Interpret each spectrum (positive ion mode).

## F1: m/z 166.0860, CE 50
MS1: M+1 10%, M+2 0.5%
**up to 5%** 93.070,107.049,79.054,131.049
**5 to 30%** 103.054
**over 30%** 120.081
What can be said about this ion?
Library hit: Phenylalanine; C9H11NO2; [M+H]+; NC(Cc1ccccc1)C(=O)O. Isomers are not excluded. RT = 856 s.
Assigned peaks: 79.054 C6H7+ (C3H5NO2 lost) | 93.070 C7H9+ (C2H3NO2 lost) | 103.054 C8H7+ (CH5NO2 lost) | 107.049 C7H7O+ (C2H5NO lost) | 120.081 C8H10N+ (CH2O2 lost) | 131.049 C9H7O+ (H2O + NH3 lost)

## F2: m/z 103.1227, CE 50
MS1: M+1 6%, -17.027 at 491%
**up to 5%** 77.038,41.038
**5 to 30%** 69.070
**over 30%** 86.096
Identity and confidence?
Cadaverine, NCCCCCN; C5H14N2, [M+H]+. No standard was run. (p = 0.91). RT = 855 s.
Candidates for C5H14N2 [M+H]+, with the chance of each: 91% Cadaverine, NCCCCCN | 9% none of these
Assigned peaks: 86.096 C5H12N+ (NH3 lost)

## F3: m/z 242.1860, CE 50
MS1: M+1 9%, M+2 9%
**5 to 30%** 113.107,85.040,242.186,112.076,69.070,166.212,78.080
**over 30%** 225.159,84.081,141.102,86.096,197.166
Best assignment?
Ion C12H24N3O2+, likely [M+H]+ of C12H23N3O2; structure open. (p = 0.74). RT = 859 s.
Candidates for C12H23N3O2 [M+H]+, with the chance of each: 34% 3-(4-aminobutyl)-6-(2-methylpropyl)piperazine-2,5-dione, CC(C)CC1NC(=O)C(CCCCN)NC1=O | 12% 3-(4-aminobutyl)-6-[(2S)-butan-2-yl]piperazine-2,5-dione, CCC(C)C1NC(=O)C(CCCCN)NC1=O (in silico) | 54% none of these
Assigned peaks: 69.070 C5H9+ (C7H15N3O2 lost) | 84.081 C5H10N+ (C7H14N2O2 lost) | 85.040 C3H5N2O+ (C9H19NO lost) | 86.096 C5H12N+ (C7H12N2O2 lost) | 112.076 C6H10NO+ (C6H14N2O lost) | 113.107 C6H13N2+ (C6H11NO2 lost) | 141.102 C7H13N2O+ (C5H11NO lost) | 225.159 C12H21N2O2+ (NH3 lost) | 242.186 precursor

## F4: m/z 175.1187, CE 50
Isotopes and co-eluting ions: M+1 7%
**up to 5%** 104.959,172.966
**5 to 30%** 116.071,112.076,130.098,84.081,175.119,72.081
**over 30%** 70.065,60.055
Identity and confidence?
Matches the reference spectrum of Arginine. Formula C6H14N4O2, ion [M+H]+, structure N=C(N)NCCCC(N)C(=O)O. RT = 858 s.
Assigned peaks: 70.065 C4H8N+ (C2H7N3O2 lost) | 72.081 C4H10N+ (C2H5N3O2 lost) | 116.071 C5H10NO2+ (CH5N3 lost) | 130.098 C5H12N3O+ (CH3NO lost) | 175.119 precursor

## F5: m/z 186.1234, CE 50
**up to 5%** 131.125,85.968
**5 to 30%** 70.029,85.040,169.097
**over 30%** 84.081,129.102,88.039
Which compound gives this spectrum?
The ion is C8H16N3O2+. (p = 0.98). RT = 856 s.
Assigned peaks: 70.029 C3H4NO+ (C5H12N2O lost) | 84.081 C5H10N+ (C3H6N2O2 lost) | 85.040 C3H5N2O+ (C5H11NO lost) | 88.039 C3H6NO2+ (C5H10N2 lost) | 129.102 C6H13N2O+ (C2H3NO lost) | 169.097 C8H13N2O2+ (NH3 lost)

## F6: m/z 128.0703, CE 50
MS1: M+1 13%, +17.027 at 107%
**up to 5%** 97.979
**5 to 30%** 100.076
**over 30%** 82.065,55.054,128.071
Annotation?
The ion is C6H10NO2+. (p = 1.00). RT = 856 s.
Candidates, with the chance of each: 16% O=C(O)C1=NCCCC1 as [M+H]+ | 7% Isoguvacine, O=C(O)C1=CCNCC1 as [M+H]+ | 4% O=C(O)C1CCC(O)CN1 as [M+H-H2O]+ | 4% 4-Methylene-proline, C=C1CNC(C(=O)O)C1 as [M+H]+ | 69% none of these
Assigned peaks: 55.054 C4H7+ (C2H3NO2 lost) | 82.065 C5H8N+ (CH2O2 lost) | 100.076 C5H10NO+ (CO lost) | 128.071 precursor

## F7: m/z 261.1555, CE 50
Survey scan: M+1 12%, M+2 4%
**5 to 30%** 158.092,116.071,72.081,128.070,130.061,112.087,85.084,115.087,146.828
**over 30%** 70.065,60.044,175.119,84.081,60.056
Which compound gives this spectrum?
Ion C10H21N4O4+, likely [M+H]+ of C10H20N4O4; structure open. (p = 0.84). RT = 859 s.
Assigned peaks: 60.044 C2H6NO+ | 70.065 C4H8N+ (C6H13N3O4 lost) | 72.081 C4H10N+ (C6H11N3O4 lost) | 84.081 C5H10N+ (C5H11N3O4 lost) | 112.087 C5H10N3+ (C5H11NO4 lost) | 115.087 C5H11N2O+ (C5H10N2O3 lost) | 116.071 C5H10NO2+ (C5H11N3O2 lost) | 128.070 C6H10NO2+ (C4H11N3O2 lost) | 130.061 C4H8N3O2+ (C6H13NO2 lost) | 158.092 C6H12N3O2+ (C4H9NO2 lost) | 175.119 C6H15N4O2+ (C4H6O2 lost)

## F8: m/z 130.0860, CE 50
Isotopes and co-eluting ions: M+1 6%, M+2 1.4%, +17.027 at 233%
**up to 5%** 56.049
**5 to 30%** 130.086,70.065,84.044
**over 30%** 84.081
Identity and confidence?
The ion is C6H12NO2+. Possibly formed in the source. (p = 1.00). RT = 855 s.
Assigned peaks: 70.065 C4H8N+ (C2H4O2 lost) | 84.044 C4H6NO+ (C2H6O lost) | 84.081 C5H10N+ (CH2O2 lost) | 130.086 precursor

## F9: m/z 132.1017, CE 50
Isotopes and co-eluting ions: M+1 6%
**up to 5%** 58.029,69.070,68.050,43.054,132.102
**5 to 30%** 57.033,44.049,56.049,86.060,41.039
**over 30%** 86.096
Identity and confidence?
Formula C6H13NO2, ion [M+H]+. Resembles Leucine (CC(C)CC(N)C(=O)O) but not peak for peak; possibly an isomer. Alternative with the same formula: Norleucine (CCCCC(N)C(=O)O). RT = 859 s.
Assigned peaks: 41.039 C3H5+ (C3H9NO2 lost) | 43.054 C3H7+ (C3H7NO2 lost) | 44.049 C2H6N+ (C4H8O2 lost) | 69.070 C5H9+ (CH5NO2 lost) | 86.096 C5H12N+ (CH2O2 lost) | 132.102 precursor

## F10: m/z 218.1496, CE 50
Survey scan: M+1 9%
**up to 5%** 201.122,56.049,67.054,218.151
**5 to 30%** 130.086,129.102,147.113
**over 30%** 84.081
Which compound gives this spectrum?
The ion is C9H20N3O3+. (p = 1.00). RT = 855 s.
Assigned peaks: 84.081 C5H10N+ (C4H10N2O3 lost) | 129.102 C6H13N2O+ (C3H7NO2 lost) | 130.086 C6H12NO2+ (C3H8N2O lost) | 147.113 C6H15N2O2+ (C3H5NO lost) | 218.151 precursor

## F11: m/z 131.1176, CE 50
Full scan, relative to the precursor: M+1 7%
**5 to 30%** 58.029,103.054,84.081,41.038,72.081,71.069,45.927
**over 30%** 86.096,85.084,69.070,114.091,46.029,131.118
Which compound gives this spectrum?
Ion C6H15N2O+, likely [M+H]+ of C6H14N2O; structure open. (p = 0.96). RT = 856 s.
Candidates for C6H14N2O [M+H]+, with the chance of each: 45% N-(5-aminopentyl)formamide, NCCCCCNC=O | 55% none of these
Assigned peaks: 41.038 C3H5+ (C3H10N2O lost) | 46.029 CH4NO+ (C5H11N lost) | 58.029 C2H4NO+ (C4H11N lost) | 69.070 C5H9+ (CH6N2O lost) | 72.081 C4H10N+ (C2H5NO lost) | 84.081 C5H10N+ (CH5NO lost) | 86.096 C5H12N+ (CH3NO lost) | 114.091 C6H12NO+ (NH3 lost) | 131.118 precursor

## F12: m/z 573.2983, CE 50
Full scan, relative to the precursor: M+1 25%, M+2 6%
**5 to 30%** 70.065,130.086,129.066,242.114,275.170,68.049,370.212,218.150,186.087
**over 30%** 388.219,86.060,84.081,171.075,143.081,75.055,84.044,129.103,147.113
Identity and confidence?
Ion C23H41N8O9+, likely [M+H]+ of C23H40N8O9; structure open. (p = 0.98). RT = 859 s.
Candidates for C23H40N8O9 [M+H]+, with the chance of each: 19% CC(NC(=O)CNC(=O)C1CC(O)CN1C(=O)C(CCC(N)=O)NC(=O)CN)C(=O)NC(CCCCN)C(=O)O (in silico) | 81% none of these
Assigned peaks: 68.049 C4H6N+ | 70.065 C4H8N+ | 75.055 C2H7N2O+ | 84.044 C4H6NO+ | 84.081 C5H10N+ | 86.060 C4H8NO+ | 129.066 C5H9N2O2+ | 129.103 C6H13N2O+ | 130.086 C6H12NO2+ | 143.081 C6H11N2O2+ | 147.113 C6H15N2O2+ | 171.075 C7H11N2O3+ | 186.087 C7H12N3O3+ | 218.150 C9H20N3O3+ | 388.219 C16H30N5O6+ (C7H11N3O3 lost)

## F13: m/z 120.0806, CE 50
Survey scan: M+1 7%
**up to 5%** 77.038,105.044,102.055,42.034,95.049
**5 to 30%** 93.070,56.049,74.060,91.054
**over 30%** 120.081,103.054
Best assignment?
The ion is C8H10N+. Possibly formed in the source. (p = 1.00). RT = 859 s.
Assigned peaks: 56.049 C3H6N+ (C5H4 lost) | 77.038 C6H5+ (C2H5N lost) | 91.054 C7H7+ (CH3N lost) | 93.070 C7H9+ (HCN lost) | 103.054 C8H7+ (NH3 lost) | 120.081 precursor

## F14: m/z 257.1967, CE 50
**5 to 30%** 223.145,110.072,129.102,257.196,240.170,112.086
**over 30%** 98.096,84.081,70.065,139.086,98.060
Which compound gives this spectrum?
The ion is C12H25N4O2+. (p = 0.93). RT = 856 s.
Assigned peaks: 70.065 C4H8N+ (C8H17N3O2 lost) | 84.081 C5H10N+ (C7H15N3O2 lost) | 98.060 C5H8NO+ (C7H17N3O lost) | 98.096 C6H12N+ (C6H13N3O2 lost) | 110.072 C5H8N3+ (C7H17NO2 lost) | 112.086 C5H10N3+ (C7H15NO2 lost) | 129.102 C6H13N2O+ (C6H12N2O lost) | 139.086 C7H11N2O+ (C5H14N2O lost) | 240.170 C12H22N3O2+ (NH3 lost) | 257.196 precursor

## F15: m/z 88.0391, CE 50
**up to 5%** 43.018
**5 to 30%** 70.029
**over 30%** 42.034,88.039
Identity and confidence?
The ion is C3H6NO2+. Class: Carboxylic acids and derivatives. Possibly formed in the source. (p = 1.00). RT = 855 s.
Assigned peaks: 42.034 C2H4N+ (CH2O2 lost) | 70.029 C3H4NO+ (H2O lost) | 88.039 precursor

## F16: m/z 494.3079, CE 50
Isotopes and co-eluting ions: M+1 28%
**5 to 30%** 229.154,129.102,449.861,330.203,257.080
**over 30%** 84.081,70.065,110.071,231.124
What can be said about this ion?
Ion C23H40N7O5+, likely [M+H]+ of C23H39N7O5; structure open. (p = 0.99). RT = 859 s.
Candidates for C23H39N7O5 [M+H]+, with the chance of each: 6% CCC(C)C(NC(=O)C1CCCN1C(=O)C(Cc1cnc[nH]1)NC(=O)C(N)CCCCN)C(=O)O (in silico) | 6% CC(C)CC(NC(=O)C1CCCN1C(=O)C(Cc1cnc[nH]1)NC(=O)C(N)CCCCN)C(=O)O (in silico) | 88% none of these
Assigned peaks: 70.065 C4H8N+ | 84.081 C5H10N+ | 110.071 C5H8N3+ | 129.102 C6H13N2O+ | 229.154 C11H21N2O3+ | 231.124 C12H15N4O+ | 257.080 C15H13O4+

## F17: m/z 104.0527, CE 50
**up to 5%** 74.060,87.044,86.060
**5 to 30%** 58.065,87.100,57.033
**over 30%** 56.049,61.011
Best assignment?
The ion is C4H10NS+. Possibly formed in the source. (p = 1.00). RT = 858 s.
Assigned peaks: 56.049 C3H6N+ (CH4S lost) | 58.065 C3H8N+ (CH2S lost) | 61.011 C2H5S+ (C2H5N lost)

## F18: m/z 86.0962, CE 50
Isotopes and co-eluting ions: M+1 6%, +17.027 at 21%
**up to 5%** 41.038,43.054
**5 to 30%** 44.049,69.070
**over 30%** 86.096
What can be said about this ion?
The ion is C5H12N+. Possibly formed in the source. (p = 1.00). RT = 859 s.
Assigned peaks: 41.038 C3H5+ (C2H7N lost) | 43.054 C3H7+ (C2H5N lost) | 44.049 C2H6N+ (C3H6 lost) | 69.070 C5H9+ (NH3 lost) | 86.096 precursor

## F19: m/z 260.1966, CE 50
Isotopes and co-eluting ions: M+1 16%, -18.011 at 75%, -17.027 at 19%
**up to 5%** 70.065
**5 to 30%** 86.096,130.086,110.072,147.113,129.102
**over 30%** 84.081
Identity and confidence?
The ion is C12H26N3O3+. Class: Carboxylic acids and derivatives. Possibly formed in the source. (p = 1.00). RT = 859 s.
Assigned peaks: 84.081 C5H10N+ (C7H16N2O3 lost) | 86.096 C5H12N+ (C7H14N2O3 lost) | 110.072 C5H8N3+ (C7H18O3 lost) | 129.102 C6H13N2O+ (C6H13NO2 lost) | 130.086 C6H12NO2+ (C6H14N2O lost) | 147.113 C6H15N2O2+ (C6H11NO lost)

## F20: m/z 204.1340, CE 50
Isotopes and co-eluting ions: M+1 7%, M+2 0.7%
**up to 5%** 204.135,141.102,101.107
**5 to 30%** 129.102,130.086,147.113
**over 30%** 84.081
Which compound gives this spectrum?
Ion C8H18N3O3+, likely [M+H]+ of C8H17N3O3; structure open. (p = 0.99). RT = 859 s.
Candidates for C8H17N3O3 [M+H]+, with the chance of each: 51% GK dipeptide, NCCCCC(NC(=O)CN)C(=O)O | 10% lysylglycine, NCCCCC(N)C(=O)NCC(=O)O | 39% none of these
Assigned peaks: 84.081 C5H10N+ (C3H8N2O3 lost) | 129.102 C6H13N2O+ (C2H5NO2 lost) | 130.086 C6H12NO2+ (C2H6N2O lost) | 147.113 C6H15N2O2+ (C2H3NO lost) | 204.135 precursor

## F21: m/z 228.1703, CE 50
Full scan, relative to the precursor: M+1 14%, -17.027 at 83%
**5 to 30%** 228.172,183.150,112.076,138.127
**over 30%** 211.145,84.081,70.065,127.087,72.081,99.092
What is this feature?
The ion is C11H22N3O2+. (p = 0.97). RT = 857 s.
Assigned peaks: 70.065 C4H8N+ (C7H14N2O2 lost) | 72.081 C4H10N+ (C7H12N2O2 lost) | 84.081 C5H10N+ (C6H12N2O2 lost) | 99.092 C5H11N2+ (C6H11NO2 lost) | 112.076 C6H10NO+ (C5H12N2O lost) | 127.087 C6H11N2O+ (C5H11NO lost) | 138.127 C9H16N+ (C2H6N2O2 lost) | 183.150 C10H19N2O+ (CH3NO lost) | 211.145 C11H19N2O2+ (NH3 lost) | 228.172 precursor

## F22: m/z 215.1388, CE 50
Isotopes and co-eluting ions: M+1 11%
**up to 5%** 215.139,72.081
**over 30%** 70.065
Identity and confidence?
The ion is C10H19N2O3+. Possibly formed in the source. (p = 1.00). RT = 859 s.
Assigned peaks: 70.065 C4H8N+ (C6H11NO3 lost) | 215.139 precursor

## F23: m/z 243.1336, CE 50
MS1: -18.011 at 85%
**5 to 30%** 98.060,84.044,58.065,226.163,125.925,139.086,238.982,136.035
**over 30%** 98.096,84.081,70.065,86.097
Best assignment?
The ion is C11H19N2O4+. (p = 0.99). RT = 858 s.
Assigned peaks: 58.065 C3H8N+ (C8H11NO4 lost) | 70.065 C4H8N+ (C7H11NO4 lost) | 84.044 C4H6NO+ (C7H13NO3 lost) | 84.081 C5H10N+ (C6H9NO4 lost) | 86.097 C5H12N+ (C6H7NO4 lost) | 98.060 C5H8NO+ (C6H11NO3 lost) | 98.096 C6H12N+ (C5H7NO4 lost) | 139.086 C7H11N2O+ (C4H8O3 lost)

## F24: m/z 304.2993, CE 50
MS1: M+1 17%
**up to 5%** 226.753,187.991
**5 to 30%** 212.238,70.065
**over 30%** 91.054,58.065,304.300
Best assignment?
Benzododecinium, CCCCCCCCCCCC[N+](C)(C)Cc1ccccc1 or a close isomer (C21H38N, [M]+). Class: Benzene and substituted derivatives. (p = 0.97). RT = 855 s.
Candidates for C21H38N [M]+, with the chance of each: 97% Benzododecinium, CCCCCCCCCCCC[N+](C)(C)Cc1ccccc1 | 3% none of these
Assigned peaks: 58.065 C3H8N+ | 70.065 C4H8N+ | 91.054 C7H7+ | 212.238 C14H30N+ (C7H8 lost) | 304.300 precursor

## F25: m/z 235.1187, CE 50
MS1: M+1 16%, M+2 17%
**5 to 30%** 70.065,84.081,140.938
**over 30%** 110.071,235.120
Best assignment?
Cyclo(his-pro), O=C1C(Cc2cnc[nH]2)N=C(O)C2CCCN12; C11H14N4O2, [M+H]+. No standard was run. (p = 0.92). RT = 859 s.
Candidates for C11H14N4O2 [M+H]+, with the chance of each: 92% Cyclo(his-pro), O=C1C(Cc2cnc[nH]2)N=C(O)C2CCCN12 | 8% none of these
Assigned peaks: 70.065 C4H8N+ pyrrolinium (proline/pyrrolidine immonium) | 84.081 C5H10N+ (C6H5N3O2 lost) | 110.071 C5H8N3+ histidine immonium | 235.120 precursor

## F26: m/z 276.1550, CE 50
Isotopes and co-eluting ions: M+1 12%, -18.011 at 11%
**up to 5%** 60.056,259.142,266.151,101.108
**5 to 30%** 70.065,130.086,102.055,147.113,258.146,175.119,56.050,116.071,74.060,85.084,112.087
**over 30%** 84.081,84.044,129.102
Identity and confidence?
Ion C11H22N3O5+, likely [M+H]+ of C11H21N3O5; structure open. Class: Carboxylic acids and derivatives. (p = 0.96). RT = 858 s.
Candidates for C11H21N3O5 [M+H]+, with the chance of each: 44% H-Glu-Lys-OH, NCCCCC(NC(=O)C(N)CCC(=O)O)C(=O)O | 20% gamma-Glutamyllysine, NCCCCC(NC(=O)CCC(N)C(=O)O)C(=O)O | 11% lysylglutamic acid, NCCCCC(N)C(=O)NC(CCC(=O)O)C(=O)O | 25% none of these
Assigned peaks: 56.050 C3H6N+ | 70.065 C4H8N+ | 74.060 C3H8NO+ | 84.044 C4H6NO+ (C7H16N2O4 lost) | 84.081 C5H10N+ (C6H12N2O5 lost) | 102.055 C4H8NO2+ (C7H14N2O3 lost) | 112.087 C5H10N3+ (C6H12O5 lost) | 116.071 C5H10NO2+ (C6H12N2O3 lost) | 129.102 C6H13N2O+ (C5H9NO4 lost) | 130.086 C6H12NO2+ (C5H10N2O3 lost) | 147.113 C6H15N2O2+ (C5H7NO3 lost)

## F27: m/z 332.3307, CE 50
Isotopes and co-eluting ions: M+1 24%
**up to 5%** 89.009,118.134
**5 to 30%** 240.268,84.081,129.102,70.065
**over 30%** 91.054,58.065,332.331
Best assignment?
The ion is C23H42N+. (p = 1.00). RT = 858 s.
Assigned peaks: 58.065 C3H8N+ | 70.065 C4H8N+ | 84.081 C5H10N+ | 91.054 C7H7+ | 240.268 C16H34N+ (C7H8 lost) | 332.331 precursor

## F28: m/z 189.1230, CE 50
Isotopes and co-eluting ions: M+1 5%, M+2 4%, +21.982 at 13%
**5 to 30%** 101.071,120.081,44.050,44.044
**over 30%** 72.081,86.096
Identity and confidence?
The ion is C8H17N2O3+. Class: Carboxylic acids and derivatives. (p = 1.00). RT = 855 s.
Assigned peaks: 44.050 C2H6N+ (C6H11NO3 lost) | 72.081 C4H10N+ (C4H7NO3 lost) | 86.096 C5H12N+ (C3H5NO3 lost) | 101.071 C4H9N2O+ (C4H8O2 lost)

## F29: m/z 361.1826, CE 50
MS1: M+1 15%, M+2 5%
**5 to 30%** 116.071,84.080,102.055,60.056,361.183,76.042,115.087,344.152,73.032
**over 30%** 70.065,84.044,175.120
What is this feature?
Ion C13H25N6O6+, likely [M+H]+ of C13H24N6O6; structure open. (p = 0.96). RT = 856 s.
Candidates for C13H24N6O6 [M+H]+, with the chance of each: 19% GER, NCC(=O)NC(CCC(=O)O)C(=O)NC(CCCN=C(N)N)C(=O)O | 6% glutamylglycylarginine, NC(N)=NCCCC(NC(=O)CNC(=O)C(N)CCC(=O)O)C(=O)O | 75% none of these
Assigned peaks: 70.065 C4H8N+ | 84.044 C4H6NO+ | 84.080 C5H10N+ | 102.055 C4H8NO2+ | 115.087 C5H11N2O+ | 116.071 C5H10NO2+ | 361.183 precursor

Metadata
Species: Escherichia coli
Instrument: Thermo Orbitrap Exploris 240
Sample: material: culture supernatant; time: 4 h; strain: clinical isolate; treatment: untreated growth control
Data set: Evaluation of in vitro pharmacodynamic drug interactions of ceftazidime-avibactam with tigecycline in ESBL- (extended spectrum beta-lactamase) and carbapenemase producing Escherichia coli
